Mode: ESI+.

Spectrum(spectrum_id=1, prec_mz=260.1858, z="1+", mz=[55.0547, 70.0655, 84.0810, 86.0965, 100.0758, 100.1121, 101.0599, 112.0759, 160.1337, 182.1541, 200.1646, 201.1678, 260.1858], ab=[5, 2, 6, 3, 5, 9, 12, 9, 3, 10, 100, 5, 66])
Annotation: Ion formula C13H26NO4+; adduct and structure open. Eluted at 2.8 min.
Fragment ions: 55.0547 C4H7+; 84.0810 C5H10N+; 100.0758 C5H10NO+; 100.1121 C6H14N+; 101.0599 C5H9O2+; 112.0759 C6H10NO+; 182.1541 C11H20NO+ (loss of C2H6O3); 200.1646 C11H22NO2+ (loss of C2H4O2); 260.1858 C13H26NO4+ (precursor)

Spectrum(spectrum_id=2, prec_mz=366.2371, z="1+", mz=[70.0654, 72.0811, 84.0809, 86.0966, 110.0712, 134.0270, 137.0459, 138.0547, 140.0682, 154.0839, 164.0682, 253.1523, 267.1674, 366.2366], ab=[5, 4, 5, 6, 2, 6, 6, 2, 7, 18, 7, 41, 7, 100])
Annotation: Likely formula C17H33N3O4 ([M+Na]+, ion C17H33N3NaO4+). Eluted at 2.8 min.
Fragment ions: 70.0654 C4H8N+; 72.0811 C4H10N+; 84.0809 C5H10N+; 86.0966 C5H12N+; 110.0712 C5H8N3+; 140.0682 C5H11NNaO2+; 154.0839 C6H13NNaO2+; 164.0682 C7H11NNaO2+; 253.1523 C11H22N2NaO3+; 267.1674 C12H24N2NaO3+ (loss of C5H9NO); 366.2366 C17H33N3NaO4+ (precursor)

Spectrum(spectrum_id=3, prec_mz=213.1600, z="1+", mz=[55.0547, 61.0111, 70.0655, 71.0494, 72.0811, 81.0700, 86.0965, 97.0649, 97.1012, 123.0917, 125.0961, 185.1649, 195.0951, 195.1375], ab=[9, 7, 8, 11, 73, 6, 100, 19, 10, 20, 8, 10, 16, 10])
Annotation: Ion formula C11H21N2O2+; adduct and structure open. Eluted at 2.8 min.
Fragment ions: 55.0547 C4H7+; 70.0655 C4H8N+; 71.0494 C4H7O+; 72.0811 C4H10N+; 81.0700 C6H9+; 86.0965 C5H12N+; 97.0649 C6H9O+; 97.1012 C7H13+; 123.0917 C7H11N2+ (loss of C4H10O2); 125.0961 C8H13O+ (loss of C3H8N2O); 185.1649 C10H21N2O+ (loss of CO)

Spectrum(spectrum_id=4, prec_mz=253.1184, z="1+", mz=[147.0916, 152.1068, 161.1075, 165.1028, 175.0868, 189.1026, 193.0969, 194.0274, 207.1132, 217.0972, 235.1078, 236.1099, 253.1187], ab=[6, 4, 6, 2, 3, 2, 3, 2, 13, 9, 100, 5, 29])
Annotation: Likely formula C12H16N2O4 ([M+H]+, ion C12H17N2O4+). Eluted at 2.8 min.
Structure candidates for C12H16N2O4 [M+H]+, most likely first: 3-ethyl-2,5-pyrazinedipropanoic acid, CCc1nc(CCC(=O)O)cnc1CCC(=O)O, p=32%; Cc1nc(CCC(=O)O)c(C)nc1CCC(=O)O, p=13%; OCC1Cc2nc3c(nc2CO1)C(CO)OCC3, p=5%; not listed, p=50%
Fragment ions: 147.0916 C9H11N2+; 161.1075 C10H13N2+ (loss of C2H4O4); 207.1132 C11H15N2O2+ (loss of CH2O2); 217.0972 C12H13N2O2+ (loss of 2 H2O); 235.1078 C12H15N2O3+ (loss of H2O); 253.1187 C12H17N2O4+ (precursor)

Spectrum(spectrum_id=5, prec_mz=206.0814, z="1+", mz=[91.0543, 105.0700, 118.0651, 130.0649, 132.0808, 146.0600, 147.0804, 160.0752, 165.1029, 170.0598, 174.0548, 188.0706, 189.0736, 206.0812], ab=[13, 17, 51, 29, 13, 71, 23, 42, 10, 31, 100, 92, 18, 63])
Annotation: Ion formula C11H12NO3+; adduct and structure open. Eluted at 2.8 min.
Fragment ions: 91.0543 C7H7+; 105.0700 C8H9+; 118.0651 C8H8N+ (loss of C3H4O3); 130.0649 C9H8N+ (loss of C2H4O3); 132.0808 C9H10N+ (loss of C2H2O3); 146.0600 C9H8NO+ (loss of C2H4O2); 147.0804 C10H11O+ (loss of CHNO2); 160.0752 C10H10NO+ (loss of CH2O2); 170.0598 C11H8NO+ (loss of 2 H2O); 174.0548 C10H8NO2+ (loss of CH4O); 188.0706 C11H10NO2+ (loss of H2O); 206.0812 C11H12NO3+ (precursor)

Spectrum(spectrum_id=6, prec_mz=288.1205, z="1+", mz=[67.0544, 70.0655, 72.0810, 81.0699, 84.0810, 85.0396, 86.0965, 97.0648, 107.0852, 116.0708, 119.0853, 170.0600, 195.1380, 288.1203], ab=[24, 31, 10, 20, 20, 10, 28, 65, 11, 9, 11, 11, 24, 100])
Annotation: Ion formula C14H19NNaO4+; adduct and structure open. Another ion of the same compound would help confirm this. Eluted at 2.8 min.
Fragment ions: 67.0544 C5H7+; 70.0655 C4H8N+; 72.0810 C4H10N+; 81.0699 C6H9+; 84.0810 C5H10N+; 86.0965 C5H12N+; 97.0648 C6H9O+; 107.0852 C8H11+; 116.0708 C5H10NO2+; 119.0853 C9H11+; 170.0600 C11H8NO+; 195.1380 C12H19O2+ (loss of C2NNaO2); 288.1203 C14H19NNaO4+ (precursor)

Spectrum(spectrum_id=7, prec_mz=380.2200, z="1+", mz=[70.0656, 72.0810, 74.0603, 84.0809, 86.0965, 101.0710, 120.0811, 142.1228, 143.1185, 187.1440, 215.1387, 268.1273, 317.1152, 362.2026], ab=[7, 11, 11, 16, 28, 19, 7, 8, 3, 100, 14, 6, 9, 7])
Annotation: Likely formula C19H29N3O5 ([M+H]+, ion C19H30N3O5+). Eluted at 2.9 min.
Structure candidates for C19H29N3O5 [M+H]+, most likely first: Thr-Ile-Phe, CCC(C)C(NC(=O)C(N)C(C)O)C(=O)NC(Cc1ccccc1)C(=O)O, p=44%; Thr-Leu-Phe, CC(C)CC(NC(=O)C(N)C(C)O)C(=O)NC(Cc1ccccc1)C(=O)O, p=7%; not listed, p=49%
Fragment ions: 70.0656 C4H8N+; 72.0810 C4H10N+; 74.0603 C3H8NO+; 84.0809 C5H10N+; 86.0965 C5H12N+; 101.0710 C4H9N2O+; 120.0811 C8H10N+; 142.1228 C8H16NO+; 187.1440 C9H19N2O2+; 215.1387 C10H19N2O3+

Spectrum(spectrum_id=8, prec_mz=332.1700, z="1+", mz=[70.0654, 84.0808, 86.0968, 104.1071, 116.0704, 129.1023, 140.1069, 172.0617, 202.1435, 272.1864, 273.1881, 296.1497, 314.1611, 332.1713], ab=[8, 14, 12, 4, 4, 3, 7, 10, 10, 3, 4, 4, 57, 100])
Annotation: Tentative composition C15H26NO7+. Another ion of the same compound would help confirm this. Eluted at 2.9 min.
Fragment ions: 202.1435 C10H20NO3+; 296.1497 C15H22NO5+ (loss of 2 H2O); 314.1611 C15H24NO6+ (loss of H2O); 332.1713 C15H26NO7+ (precursor)

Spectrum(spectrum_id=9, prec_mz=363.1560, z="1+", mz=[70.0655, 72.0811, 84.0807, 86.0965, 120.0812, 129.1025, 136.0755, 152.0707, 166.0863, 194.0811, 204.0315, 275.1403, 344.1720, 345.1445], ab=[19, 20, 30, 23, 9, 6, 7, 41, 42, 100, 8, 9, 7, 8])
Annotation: Likely formula C18H22N2O6 ([M+H]+, ion C18H23N2O6+). Eluted at 2.9 min.
Fragment ions: 70.0655 C4H8N+; 72.0811 C4H10N+; 84.0807 C5H10N+; 86.0965 C5H12N+; 120.0812 C8H10N+; 129.1025 C6H13N2O+; 136.0755 C8H10NO+; 152.0707 C8H10NO2+; 166.0863 C9H12NO2+; 194.0811 C10H12NO3+; 275.1403 C15H19N2O3+ (loss of C3H4O3); 345.1445 C18H21N2O5+ (loss of H2O)

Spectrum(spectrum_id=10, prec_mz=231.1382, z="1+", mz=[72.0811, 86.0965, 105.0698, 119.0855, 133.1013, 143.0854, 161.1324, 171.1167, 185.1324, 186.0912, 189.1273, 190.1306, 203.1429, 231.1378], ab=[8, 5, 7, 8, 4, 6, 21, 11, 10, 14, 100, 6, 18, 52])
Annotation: Ion formula C15H19O2+; adduct and structure open. Eluted at 2.9 min.
Fragment ions: 105.0698 C8H9+; 119.0855 C9H11+; 143.0854 C11H11+ (loss of C4H8O2); 161.1324 C12H17+ (loss of C3H2O2); 171.1167 C13H15+ (loss of C2H4O2); 185.1324 C14H17+ (loss of CH2O2); 189.1273 C13H17O+ (loss of C2H2O); 203.1429 C14H19O+ (loss of CO); 231.1378 C15H19O2+ (precursor)

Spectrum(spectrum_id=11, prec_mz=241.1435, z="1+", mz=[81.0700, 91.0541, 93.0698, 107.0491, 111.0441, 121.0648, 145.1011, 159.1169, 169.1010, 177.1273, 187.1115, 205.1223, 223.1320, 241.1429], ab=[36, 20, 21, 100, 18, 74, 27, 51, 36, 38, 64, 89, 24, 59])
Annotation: Likely formula C13H20O4 ([M+H]+, ion C13H21O4+). Eluted at 3.0 min.
Fragment ions: 81.0700 C6H9+; 91.0541 C7H7+; 93.0698 C7H9+; 107.0491 C7H7O+; 111.0441 C6H7O2+; 121.0648 C8H9O+; 145.1011 C11H13+ (loss of C2H8O4); 159.1169 C12H15+ (loss of CH6O4); 169.1010 C13H13+ (loss of H8O4); 177.1273 C12H17O+ (loss of CH2O2 + H2O); 187.1115 C13H15O+ (loss of 3 H2O); 205.1223 C13H17O2+ (loss of 2 H2O); 223.1320 C13H19O3+ (loss of H2O); 241.1429 C13H21O4+ (precursor)

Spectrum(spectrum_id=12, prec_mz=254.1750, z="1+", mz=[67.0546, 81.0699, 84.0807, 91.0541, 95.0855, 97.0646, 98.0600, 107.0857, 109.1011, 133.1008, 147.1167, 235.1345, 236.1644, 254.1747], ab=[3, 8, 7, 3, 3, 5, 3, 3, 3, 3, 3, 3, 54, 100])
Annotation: Ion formula C14H24NO3+; adduct and structure open. Eluted at 3.0 min.
Fragment ions: 67.0546 C5H7+; 81.0699 C6H9+; 84.0807 C5H10N+; 91.0541 C7H7+; 95.0855 C7H11+; 97.0646 C6H9O+; 98.0600 C5H8NO+; 107.0857 C8H11+; 109.1011 C8H13+; 133.1008 C10H13+; 147.1167 C11H15+; 236.1644 C14H22NO2+ (loss of H2O); 254.1747 C14H24NO3+ (precursor)

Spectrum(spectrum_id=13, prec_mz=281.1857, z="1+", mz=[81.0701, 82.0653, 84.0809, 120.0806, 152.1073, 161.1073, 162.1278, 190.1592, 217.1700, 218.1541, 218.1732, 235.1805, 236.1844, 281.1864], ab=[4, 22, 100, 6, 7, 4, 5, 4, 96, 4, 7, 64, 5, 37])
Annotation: Tentative composition C15H25N2O3+. Eluted at 3.0 min.
Fragment ions: 82.0653 C5H8N+; 84.0809 C5H10N+; 120.0806 C8H10N+; 152.1073 C9H14NO+; 162.1278 C11H16N+; 190.1592 C13H20N+ (loss of C2H5NO3); 217.1700 C14H21N2+ (loss of CH2O2 + H2O); 235.1805 C14H23N2O+ (loss of CH2O2); 281.1864 C15H25N2O3+ (precursor)

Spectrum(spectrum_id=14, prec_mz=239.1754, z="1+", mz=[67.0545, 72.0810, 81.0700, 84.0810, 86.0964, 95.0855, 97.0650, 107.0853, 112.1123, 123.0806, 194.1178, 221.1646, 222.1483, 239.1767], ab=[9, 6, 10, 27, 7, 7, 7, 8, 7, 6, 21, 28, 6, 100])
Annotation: Ion formula C13H23N2O2+; adduct and structure open. Eluted at 3.0 min.
Fragment ions: 67.0545 C5H7+; 72.0810 C4H10N+; 81.0700 C6H9+; 84.0810 C5H10N+; 86.0964 C5H12N+; 95.0855 C7H11+; 97.0650 C6H9O+; 107.0853 C8H11+; 112.1123 C7H14N+; 123.0806 C8H11O+; 194.1178 C11H16NO2+ (loss of C2H7N); 221.1646 C13H21N2O+ (loss of H2O); 222.1483 C13H20NO2+ (loss of NH3); 239.1767 C13H23N2O2+ (precursor)

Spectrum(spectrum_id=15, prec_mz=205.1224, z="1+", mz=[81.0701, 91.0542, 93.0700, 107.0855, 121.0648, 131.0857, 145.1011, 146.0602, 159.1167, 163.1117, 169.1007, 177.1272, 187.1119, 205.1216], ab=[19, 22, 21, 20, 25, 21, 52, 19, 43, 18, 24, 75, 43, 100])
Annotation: Ion formula C13H17O2+; adduct and structure open. Eluted at 3.0 min.
Fragment ions: 81.0701 C6H9+; 91.0542 C7H7+; 93.0700 C7H9+; 107.0855 C8H11+ (loss of C5H6O2); 121.0648 C8H9O+ (loss of C5H8O); 131.0857 C10H11+ (loss of C3H6O2); 145.1011 C11H13+ (loss of C2H4O2); 159.1167 C12H15+ (loss of CH2O2); 163.1117 C11H15O+ (loss of C2H2O); 169.1007 C13H13+ (loss of 2 H2O); 177.1272 C12H17O+ (loss of CO); 187.1119 C13H15O+ (loss of H2O); 205.1216 C13H17O2+ (precursor)

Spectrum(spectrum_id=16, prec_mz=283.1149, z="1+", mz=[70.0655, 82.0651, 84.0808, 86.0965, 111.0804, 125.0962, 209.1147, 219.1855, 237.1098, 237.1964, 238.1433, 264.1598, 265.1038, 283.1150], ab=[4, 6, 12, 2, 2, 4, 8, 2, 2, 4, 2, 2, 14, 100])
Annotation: Level 4: C10H14N6O4 | [M+H]+. Eluted at 3.1 min.
Fragment ions: 70.0655 C4H8N+; 82.0651 C5H8N+; 84.0808 C5H10N+; 86.0965 C5H12N+; 209.1147 C8H13N6O+ (loss of C2H2O3); 237.1098 C9H13N6O2+ (loss of CH2O2); 265.1038 C10H13N6O3+ (loss of H2O); 283.1150 C10H15N6O4+ (precursor)

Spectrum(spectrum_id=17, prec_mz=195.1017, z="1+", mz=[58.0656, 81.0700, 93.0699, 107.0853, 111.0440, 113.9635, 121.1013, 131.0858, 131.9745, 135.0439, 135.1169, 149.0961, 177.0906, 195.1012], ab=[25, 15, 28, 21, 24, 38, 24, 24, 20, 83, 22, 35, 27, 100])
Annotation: Ion formula C11H15O3+; adduct and structure open. Eluted at 3.1 min.
Fragment ions: 81.0700 C6H9+; 93.0699 C7H9+; 107.0853 C8H11+ (loss of C3H4O3); 111.0440 C6H7O2+ (loss of C5H8O); 121.1013 C9H13+ (loss of C2H2O3); 131.0858 C10H11+ (loss of CH2O2 + H2O); 135.0439 C8H7O2+ (loss of C3H8O); 149.0961 C10H13O+ (loss of CH2O2); 177.0906 C11H13O2+ (loss of H2O); 195.1012 C11H15O3+ (precursor)

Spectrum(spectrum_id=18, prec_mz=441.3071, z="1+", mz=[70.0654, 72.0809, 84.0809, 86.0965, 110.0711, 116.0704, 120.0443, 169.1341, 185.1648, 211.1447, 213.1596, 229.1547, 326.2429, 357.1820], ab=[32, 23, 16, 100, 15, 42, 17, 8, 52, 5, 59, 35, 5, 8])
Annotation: Likely formula C22H40N4O5 ([M+H]+, ion C22H41N4O5+). Eluted at 3.1 min.
Fragment ions: 70.0654 C4H8N+; 72.0809 C4H10N+; 84.0809 C5H10N+; 86.0965 C5H12N+; 110.0711 C5H8N3+; 116.0704 C5H10NO2+; 120.0443 C7H6NO+; 169.1341 C9H17N2O+; 185.1648 C10H21N2O+; 211.1447 C11H19N2O2+; 213.1596 C11H21N2O2+; 229.1547 C11H21N2O3+; 326.2429 C17H32N3O3+

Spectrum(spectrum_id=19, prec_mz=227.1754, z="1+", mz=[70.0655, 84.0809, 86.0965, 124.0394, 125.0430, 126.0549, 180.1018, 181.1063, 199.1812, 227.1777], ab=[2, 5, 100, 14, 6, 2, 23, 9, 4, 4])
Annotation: Ion formula C12H23N2O2+; adduct and structure open. Likely class: Carboxylic acids and derivatives. Eluted at 3.2 min.
Structure candidates, most likely first: Leucylleucine, CC(C)CC(N)C(=O)NC(CC(C)C)C(=O)O as [M+H-H2O]+, p=13%; Cyclo(L-leucyl-leucyl), CC(C)CC1NC(=O)C(CC(C)C)NC1=O as [M+H]+, p=13%; not listed, p=74%
Fragment ions: 84.0809 C5H10N+; 86.0965 C5H12N+; 124.0394 C6H6NO2+; 199.1812 C11H23N2O+ (loss of CO); 227.1777 C12H23N2O2+ (precursor)

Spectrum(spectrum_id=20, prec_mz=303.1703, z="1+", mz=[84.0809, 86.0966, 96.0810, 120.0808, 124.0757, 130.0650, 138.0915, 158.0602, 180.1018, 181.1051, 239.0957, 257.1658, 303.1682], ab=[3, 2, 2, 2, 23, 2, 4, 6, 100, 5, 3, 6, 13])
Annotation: Tentative composition C17H23N2O3+. Eluted at 3.2 min.
Fragment ions: 124.0757 C7H10NO+; 138.0915 C8H12NO+; 158.0602 C10H8NO+; 180.1018 C10H14NO2+; 257.1658 C16H21N2O+ (loss of CH2O2); 303.1682 C17H23N2O3+ (precursor)

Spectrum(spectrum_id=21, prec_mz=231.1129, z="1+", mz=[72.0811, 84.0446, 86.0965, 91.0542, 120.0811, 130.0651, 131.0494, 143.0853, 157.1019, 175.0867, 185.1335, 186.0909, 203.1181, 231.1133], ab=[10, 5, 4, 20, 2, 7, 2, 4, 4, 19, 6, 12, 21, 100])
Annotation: Ion formula C13H15N2O2+; adduct and structure open. Eluted at 3.2 min.
Structure candidates, most likely first: O=C1NC2CCC(=O)N2C1Cc1ccccc1 as [M+H]+, p=6%; 3-benzyl-6-(2-hydroxyethyl)piperazine-2,5-dione, O=C1NC(Cc2ccccc2)C(=O)NC1CCO as [M+H-H2O]+, p=4%; not listed, p=90%
Fragment ions: 72.0811 C4H10N+; 84.0446 C4H6NO+; 91.0542 C7H7+; 120.0811 C8H10N+; 130.0651 C9H8N+; 131.0494 C9H7O+; 143.0853 C11H11+ (loss of C2H4N2O2); 157.1019 C12H13+ (loss of CH2N2O2); 175.0867 C10H11N2O+ (loss of C3H4O); 186.0909 C12H12NO+ (loss of CH3NO); 203.1181 C12H15N2O+ (loss of CO); 231.1133 C13H15N2O2+ (precursor)

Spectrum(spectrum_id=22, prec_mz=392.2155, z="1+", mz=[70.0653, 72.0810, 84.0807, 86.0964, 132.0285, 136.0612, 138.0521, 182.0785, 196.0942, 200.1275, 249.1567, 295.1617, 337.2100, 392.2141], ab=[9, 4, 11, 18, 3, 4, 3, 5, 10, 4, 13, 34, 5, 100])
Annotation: Likely formula C18H31N3O5 ([M+Na]+, ion C18H31N3NaO5+). Eluted at 3.2 min.
Fragment ions: 70.0653 C4H8N+; 72.0810 C4H10N+; 84.0807 C5H10N+; 86.0964 C5H12N+; 132.0285 C4H6NO4+; 136.0612 C4H10NO4+; 138.0521 C5H9NNaO2+; 182.0785 C7H13NNaO3+; 196.0942 C8H15NNaO3+; 200.1275 C10H18NO3+; 249.1567 C12H22N2NaO2+; 295.1617 C13H24N2NaO4+ (loss of C5H7NO); 337.2100 C16H30N2NaO4+ (loss of C2HNO); 392.2141 C18H31N3NaO5+ (precursor)

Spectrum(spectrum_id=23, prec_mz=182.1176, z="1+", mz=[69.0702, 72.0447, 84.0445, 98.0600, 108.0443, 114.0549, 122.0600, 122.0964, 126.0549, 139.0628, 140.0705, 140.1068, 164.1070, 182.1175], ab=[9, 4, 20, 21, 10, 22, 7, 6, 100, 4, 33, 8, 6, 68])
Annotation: Ion formula C10H16NO2+; adduct and structure open. Eluted at 3.2 min.
Fragment ions: 69.0702 C5H9+; 72.0447 C3H6NO+; 84.0445 C4H6NO+ (loss of C6H10O); 98.0600 C5H8NO+ (loss of C5H8O); 108.0443 C6H6NO+ (loss of C4H10O); 114.0549 C5H8NO2+ (loss of C5H8); 122.0600 C7H8NO+ (loss of C3H8O); 122.0964 C8H12N+ (loss of C2H4O2); 126.0549 C6H8NO2+ (loss of C4H8); 140.0705 C7H10NO2+ (loss of C3H6); 140.1068 C8H14NO+ (loss of C2H2O); 164.1070 C10H14NO+ (loss of H2O); 182.1175 C10H16NO2+ (precursor)

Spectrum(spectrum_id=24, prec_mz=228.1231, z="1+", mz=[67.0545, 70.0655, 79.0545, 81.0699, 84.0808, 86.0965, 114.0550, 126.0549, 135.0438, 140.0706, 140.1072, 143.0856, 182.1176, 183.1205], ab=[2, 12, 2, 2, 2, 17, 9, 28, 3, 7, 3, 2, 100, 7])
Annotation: Likely formula C11H17NO4 ([M+H]+, ion C11H18NO4+). Likely class: Carboxylic acids and derivatives. Eluted at 3.2 min.
Structure candidates for C11H17NO4 [M+H]+, most likely first: 2-(2,6-dioxopiperidin-1-yl)-4-methylpentanoic acid, CC(C)CC(C(=O)O)N1C(=O)CCCC1=O, p=14%; 2-(2,6-dioxopiperidin-1-yl)-3-methylpentanoic acid, CCC(C)C(C(=O)O)N1C(=O)CCCC1=O, p=14%; 2-(2,6-dioxopiperidin-1-yl)hexanoic acid, CCCCC(C(=O)O)N1C(=O)CCCC1=O, p=8%; not listed, p=64%
Fragment ions: 70.0655 C4H8N+; 86.0965 C5H12N+; 114.0550 C5H8NO2+; 126.0549 C6H8NO2+; 140.0706 C7H10NO2+ (loss of C4H8O2); 182.1176 C10H16NO2+ (loss of CH2O2)

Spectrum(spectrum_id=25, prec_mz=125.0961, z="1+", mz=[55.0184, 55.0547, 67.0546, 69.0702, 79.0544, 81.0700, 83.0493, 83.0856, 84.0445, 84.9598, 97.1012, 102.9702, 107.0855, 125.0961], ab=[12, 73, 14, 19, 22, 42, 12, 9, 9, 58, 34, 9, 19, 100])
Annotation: Ion formula C8H13O+; adduct and structure open. Possibly formed in the source. Eluted at 3.2 min.
Fragment ions: 55.0184 C3H3O+ (loss of C5H10); 55.0547 C4H7+ (loss of C4H6O); 67.0546 C5H7+ (loss of C3H6O); 69.0702 C5H9+ (loss of C3H4O); 79.0544 C6H7+ (loss of C2H6O); 81.0700 C6H9+ (loss of C2H4O); 83.0493 C5H7O+ (loss of C3H6); 83.0856 C6H11+ (loss of C2H2O); 97.1012 C7H13+ (loss of CO); 107.0855 C8H11+ (loss of H2O); 125.0961 C8H13O+ (precursor)

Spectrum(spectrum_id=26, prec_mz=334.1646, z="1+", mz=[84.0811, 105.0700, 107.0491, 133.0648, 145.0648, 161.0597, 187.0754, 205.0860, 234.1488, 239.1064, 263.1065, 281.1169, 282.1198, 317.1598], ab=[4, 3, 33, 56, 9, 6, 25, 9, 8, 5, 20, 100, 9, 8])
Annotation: Likely formula C18H20O5 ([M+NH4]+, ion C18H24NO5+). Eluted at 3.3 min.
Fragment ions: 107.0491 C7H7O+; 133.0648 C9H9O+; 145.0648 C10H9O+; 161.0597 C10H9O2+; 187.0754 C12H11O2+; 205.0860 C12H13O3+; 234.1488 C14H20NO2+; 239.1064 C16H15O2+ (loss of C2H9NO3); 263.1065 C18H15O2+ (loss of H9NO3); 281.1169 C18H17O3+ (loss of 2 H2O + NH3)

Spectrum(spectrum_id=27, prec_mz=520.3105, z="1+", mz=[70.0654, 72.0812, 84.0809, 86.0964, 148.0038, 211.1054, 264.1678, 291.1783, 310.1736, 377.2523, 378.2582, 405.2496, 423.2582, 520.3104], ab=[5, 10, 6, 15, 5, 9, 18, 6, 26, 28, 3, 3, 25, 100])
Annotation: Likely formula C24H43N5O6 ([M+Na]+, ion C24H43N5NaO6+). Another ion of the same compound would help confirm this. Eluted at 3.3 min.
Fragment ions: 70.0654 C4H8N+; 72.0812 C4H10N+; 84.0809 C5H10N+; 86.0964 C5H12N+; 211.1054 C8H16N2NaO3+; 291.1783 C13H24N4NaO2+; 377.2523 C18H34N4NaO3+; 405.2496 C21H33N4O4+; 423.2582 C19H36N4NaO5+ (loss of C5H7NO); 520.3104 C24H43N5NaO6+ (precursor)

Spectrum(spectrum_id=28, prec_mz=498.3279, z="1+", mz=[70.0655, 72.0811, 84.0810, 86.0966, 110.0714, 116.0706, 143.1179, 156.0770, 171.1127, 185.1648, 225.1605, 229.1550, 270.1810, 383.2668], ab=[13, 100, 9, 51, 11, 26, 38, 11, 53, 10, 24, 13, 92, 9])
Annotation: Likely formula C24H43N5O6 ([M+H]+, ion C24H44N5O6+). Eluted at 3.3 min.
Fragment ions: 70.0655 C4H8N+; 72.0811 C4H10N+; 84.0810 C5H10N+; 86.0966 C5H12N+; 110.0714 C5H8N3+; 116.0706 C5H10NO2+; 143.1179 C7H15N2O+; 156.0770 C6H10N3O2+; 171.1127 C8H15N2O2+; 185.1648 C10H21N2O+; 225.1605 C12H21N2O2+; 229.1550 C11H21N2O3+; 270.1810 C13H24N3O3+

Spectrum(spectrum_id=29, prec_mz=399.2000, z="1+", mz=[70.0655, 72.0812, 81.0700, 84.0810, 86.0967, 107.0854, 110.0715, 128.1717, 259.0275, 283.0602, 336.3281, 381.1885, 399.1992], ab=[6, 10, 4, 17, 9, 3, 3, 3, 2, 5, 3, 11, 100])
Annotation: Formula only (level 4): C22H24F2N4O, [M+H]+. Eluted at 3.3 min.
Fragment ions: 70.0655 C4H8N+; 72.0812 C4H10N+; 81.0700 C6H9+; 84.0810 C5H10N+; 86.0967 C5H12N+; 107.0854 C8H11+; 381.1885 C22H23F2N4+ (loss of H2O); 399.1992 C22H25F2N4O+ (precursor)

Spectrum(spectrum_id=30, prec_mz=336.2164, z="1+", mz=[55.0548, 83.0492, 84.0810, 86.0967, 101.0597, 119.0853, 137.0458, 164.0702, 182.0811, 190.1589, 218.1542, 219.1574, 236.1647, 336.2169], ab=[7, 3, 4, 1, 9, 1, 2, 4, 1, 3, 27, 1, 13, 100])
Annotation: Ion formula C19H30NO4+; adduct and structure open. Eluted at 3.3 min.
Fragment ions: 55.0548 C4H7+; 83.0492 C5H7O+; 84.0810 C5H10N+; 101.0597 C5H9O2+; 164.0702 C9H10NO2+; 182.0811 C9H12NO3+; 190.1589 C13H20N+; 218.1542 C14H20NO+; 236.1647 C14H22NO2+; 336.2169 C19H30NO4+ (precursor)

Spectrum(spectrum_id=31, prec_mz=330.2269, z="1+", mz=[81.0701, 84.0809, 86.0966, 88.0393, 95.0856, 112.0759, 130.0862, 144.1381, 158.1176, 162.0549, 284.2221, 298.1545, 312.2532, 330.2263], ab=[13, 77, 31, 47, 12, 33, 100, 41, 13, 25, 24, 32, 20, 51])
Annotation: Tentative composition C17H32NO5+. Eluted at 3.4 min.
Fragment ions: 81.0701 C6H9+; 84.0809 C5H10N+; 86.0966 C5H12N+; 88.0393 C3H6NO2+; 95.0856 C7H11+; 112.0759 C6H10NO+; 130.0862 C6H12NO2+; 144.1381 C8H18NO+; 158.1176 C8H16NO2+; 162.0549 C9H8NO2+; 284.2221 C16H30NO3+ (loss of CH2O2); 330.2263 C17H32NO5+ (precursor)

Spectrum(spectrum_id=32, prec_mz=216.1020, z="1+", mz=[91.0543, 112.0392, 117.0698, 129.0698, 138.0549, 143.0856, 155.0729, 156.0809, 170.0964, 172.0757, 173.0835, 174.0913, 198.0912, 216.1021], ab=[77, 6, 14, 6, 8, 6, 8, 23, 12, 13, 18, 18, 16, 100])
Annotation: Ion formula C13H14NO2+; adduct and structure open. Eluted at 3.5 min.
Fragment ions: 91.0543 C7H7+; 112.0392 C5H6NO2+; 117.0698 C9H9+ (loss of C4H5NO2); 129.0698 C10H9+ (loss of C3H5NO2); 138.0549 C7H8NO2+ (loss of C6H6); 143.0856 C11H11+ (loss of C2H3NO2); 155.0729 C11H9N+•; 156.0809 C11H10N+ (loss of C2H4O2); 170.0964 C12H12N+ (loss of CH2O2); 172.0757 C11H10NO+ (loss of C2H4O); 173.0835 C11H11NO+•; 174.0913 C11H12NO+ (loss of C2H2O); 198.0912 C13H12NO+ (loss of H2O); 216.1021 C13H14NO2+ (precursor)

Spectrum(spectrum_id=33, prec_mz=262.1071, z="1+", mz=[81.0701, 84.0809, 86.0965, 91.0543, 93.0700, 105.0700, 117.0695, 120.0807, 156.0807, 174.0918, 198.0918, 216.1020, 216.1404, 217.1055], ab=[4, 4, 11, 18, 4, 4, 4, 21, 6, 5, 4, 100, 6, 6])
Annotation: Likely formula C14H15NO4 ([M+H]+, ion C14H16NO4+). Eluted at 3.5 min.
Structure candidates for C14H15NO4 [M+H]+, most likely first: CC(=O)C=CC(=O)NC(Cc1ccccc1)C(=O)O (in silico), p=14%; not listed, p=86%
Fragment ions: 84.0809 C5H10N+; 91.0543 C7H7+; 105.0700 C8H9+; 120.0807 C8H10N+; 156.0807 C11H10N+; 174.0918 C11H12NO+ (loss of C3H4O3); 216.1020 C13H14NO2+ (loss of CH2O2)

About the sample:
Source: Mus musculus
MS platform: Q Exactive
Study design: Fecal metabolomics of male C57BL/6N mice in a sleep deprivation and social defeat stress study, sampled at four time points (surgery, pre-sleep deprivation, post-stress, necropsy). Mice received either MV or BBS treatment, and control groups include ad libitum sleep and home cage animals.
This injection: time: necropsy; sleep: sleep deprivation; latitude and longitude as deposited: 42.06 N, 87.67 W; strain: C57BL/6N; treatment: MV; method: C18 reverse phase, positive mode, Q Exactive; extract: methanol-water (1:1); material: stool
Title: ONR Primary - Stool
Keywords: sleep, GNPS, ONR, Stool, Metabolomics
